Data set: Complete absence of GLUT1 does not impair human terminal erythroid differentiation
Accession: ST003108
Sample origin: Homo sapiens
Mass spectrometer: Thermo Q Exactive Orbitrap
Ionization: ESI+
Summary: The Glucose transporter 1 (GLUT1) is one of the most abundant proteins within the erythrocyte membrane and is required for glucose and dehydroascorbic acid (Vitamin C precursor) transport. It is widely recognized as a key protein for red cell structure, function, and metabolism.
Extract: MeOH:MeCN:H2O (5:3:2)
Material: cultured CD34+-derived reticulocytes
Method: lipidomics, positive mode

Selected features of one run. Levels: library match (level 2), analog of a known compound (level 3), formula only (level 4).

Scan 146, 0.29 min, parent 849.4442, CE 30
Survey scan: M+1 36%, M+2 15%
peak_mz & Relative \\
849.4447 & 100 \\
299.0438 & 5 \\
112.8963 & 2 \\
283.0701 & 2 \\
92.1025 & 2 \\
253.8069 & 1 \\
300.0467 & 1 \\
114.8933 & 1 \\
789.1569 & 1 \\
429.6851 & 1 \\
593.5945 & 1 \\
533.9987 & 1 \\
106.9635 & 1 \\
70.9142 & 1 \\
Unassigned.

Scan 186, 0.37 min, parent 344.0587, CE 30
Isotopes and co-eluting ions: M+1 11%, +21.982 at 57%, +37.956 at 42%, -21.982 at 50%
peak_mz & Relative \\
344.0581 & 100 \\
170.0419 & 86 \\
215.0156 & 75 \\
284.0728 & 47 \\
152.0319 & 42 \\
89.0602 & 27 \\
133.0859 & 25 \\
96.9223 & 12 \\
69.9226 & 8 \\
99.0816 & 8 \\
Likely formula C11H15NO10 ([M+Na]+, ion C11H15NNaO10+). Class: Carboxylic acids and derivatives. Confidence 0.90.
Peak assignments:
  m/z 344.0581 precursor
  m/z 152.0319 C5H7NNaO3+ loss of C6H8O7
  m/z 133.0859 C6H13O3+
  m/z 99.0816 C6H11O+
  m/z 89.0602 C4H9O2+
Structure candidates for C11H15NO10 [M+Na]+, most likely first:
  NC(CCC(=O)OC(CC(=O)O)(CC(=O)O)C(=O)O)C(=O)O (9%)
  NC(CCC(=O)O)C(=O)OC(CC(=O)O)(CC(=O)O)C(=O)O (8%)
  O=C(O)CCC(NC(=O)C(O)(CC(=O)O)CC(=O)O)C(=O)O (8%)
  O=C(O)CCC(NC(=O)CC(O)(CC(=O)O)C(=O)O)C(=O)O (7%)
  NC(CCC(=O)O)C(=O)OC(=O)CC(O)(CC(=O)O)C(=O)O (4%)
  none of these (64%)

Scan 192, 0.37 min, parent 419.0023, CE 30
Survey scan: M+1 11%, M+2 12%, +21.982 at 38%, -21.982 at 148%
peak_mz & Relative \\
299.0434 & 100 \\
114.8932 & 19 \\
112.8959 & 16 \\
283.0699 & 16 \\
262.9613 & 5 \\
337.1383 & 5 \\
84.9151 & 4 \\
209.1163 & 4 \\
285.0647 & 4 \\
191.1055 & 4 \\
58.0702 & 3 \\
Not annotated.

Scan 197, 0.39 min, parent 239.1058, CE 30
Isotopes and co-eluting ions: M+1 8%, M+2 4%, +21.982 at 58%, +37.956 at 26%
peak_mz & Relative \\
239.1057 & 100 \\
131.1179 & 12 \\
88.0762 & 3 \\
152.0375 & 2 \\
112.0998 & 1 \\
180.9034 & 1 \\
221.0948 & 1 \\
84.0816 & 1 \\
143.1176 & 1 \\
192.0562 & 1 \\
Tentative: 4-(2-Hydroxyethyl)-1-piperazineethanesulfonic acid (C8H18N2O4S, [M+H]+), O=S(=O)([O-])CCN1CC[NH+](CCO)CC1, or a close isomer.
Peak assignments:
  m/z 239.1057 precursor
  m/z 152.0375 C4H10NO3S+ loss of C4H9NO
  m/z 143.1176 C7H15N2O+ loss of CH4O3S
  m/z 131.1179 C6H15N2O+ loss of C2H4O3S
  m/z 88.0762 C4H10NO+ loss of C4H9NO3S
  m/z 84.0816 C5H10N+ loss of C3H9NO4S

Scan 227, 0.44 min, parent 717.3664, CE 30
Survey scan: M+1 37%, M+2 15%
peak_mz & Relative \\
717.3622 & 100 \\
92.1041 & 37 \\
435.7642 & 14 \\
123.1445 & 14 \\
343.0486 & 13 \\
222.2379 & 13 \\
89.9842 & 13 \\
No annotation.

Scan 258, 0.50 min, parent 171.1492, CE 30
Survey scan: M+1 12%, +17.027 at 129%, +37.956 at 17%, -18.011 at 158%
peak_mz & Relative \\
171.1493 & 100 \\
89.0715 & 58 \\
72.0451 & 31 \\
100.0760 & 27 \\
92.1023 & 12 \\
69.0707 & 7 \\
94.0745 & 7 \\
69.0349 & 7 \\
Likely formula C9H18N2O ([M+H]+, ion C9H19N2O+). Confidence 0.94.
Peak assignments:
  m/z 171.1493 precursor
  m/z 100.0760 C5H10NO+ loss of C4H9N
  m/z 89.0715 C3H9N2O+ loss of C6H10
  m/z 72.0451 C3H6NO+ loss of C6H13N
  m/z 69.0707 C5H9+ loss of C4H10N2O
Structure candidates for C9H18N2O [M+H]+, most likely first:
  3-Cyclohexyl-1,1-dimethylurea, CN(C)C(=O)NC1CCCCC1 (22%)
  none of these (78%)

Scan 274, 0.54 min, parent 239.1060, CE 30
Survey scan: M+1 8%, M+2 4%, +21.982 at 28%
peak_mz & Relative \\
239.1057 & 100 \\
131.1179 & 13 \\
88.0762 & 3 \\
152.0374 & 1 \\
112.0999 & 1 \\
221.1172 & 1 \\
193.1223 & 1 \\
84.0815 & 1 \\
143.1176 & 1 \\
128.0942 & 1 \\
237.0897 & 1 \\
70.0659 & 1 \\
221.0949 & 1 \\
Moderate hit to 4-(2-Hydroxyethyl)-1-piperazineethanesulfonic acid, O=S(=O)([O-])CCN1CC[NH+](CCO)CC1; C8H18N2O4S as [M+H]+. The formula is firmer than the structure.
Peak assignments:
  m/z 239.1057 precursor
  m/z 152.0374 C4H10NO3S+ loss of C4H9NO
  m/z 143.1176 C7H15N2O+ loss of CH4O3S
  m/z 131.1179 C6H15N2O+ loss of C2H4O3S
  m/z 88.0762 C4H10NO+ loss of C4H9NO3S
  m/z 84.0815 C5H10N+ loss of C3H9NO4S
  m/z 70.0659 C4H8N+ loss of C4H11NO4S

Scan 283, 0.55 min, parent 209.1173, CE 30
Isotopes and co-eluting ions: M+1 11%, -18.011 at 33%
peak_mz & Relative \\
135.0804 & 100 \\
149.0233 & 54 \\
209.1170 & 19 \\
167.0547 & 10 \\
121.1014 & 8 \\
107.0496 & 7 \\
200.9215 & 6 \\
Ion formula C12H17O3+; adduct and structure open. May be an in-source fragment. Confidence 0.99.
Peak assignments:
  m/z 209.1170 precursor
  m/z 135.0804 C9H11O+ loss of C3H6O2
  m/z 121.1014 C9H13+ loss of C3H4O3
  m/z 107.0496 C7H7O+ loss of C5H10O2
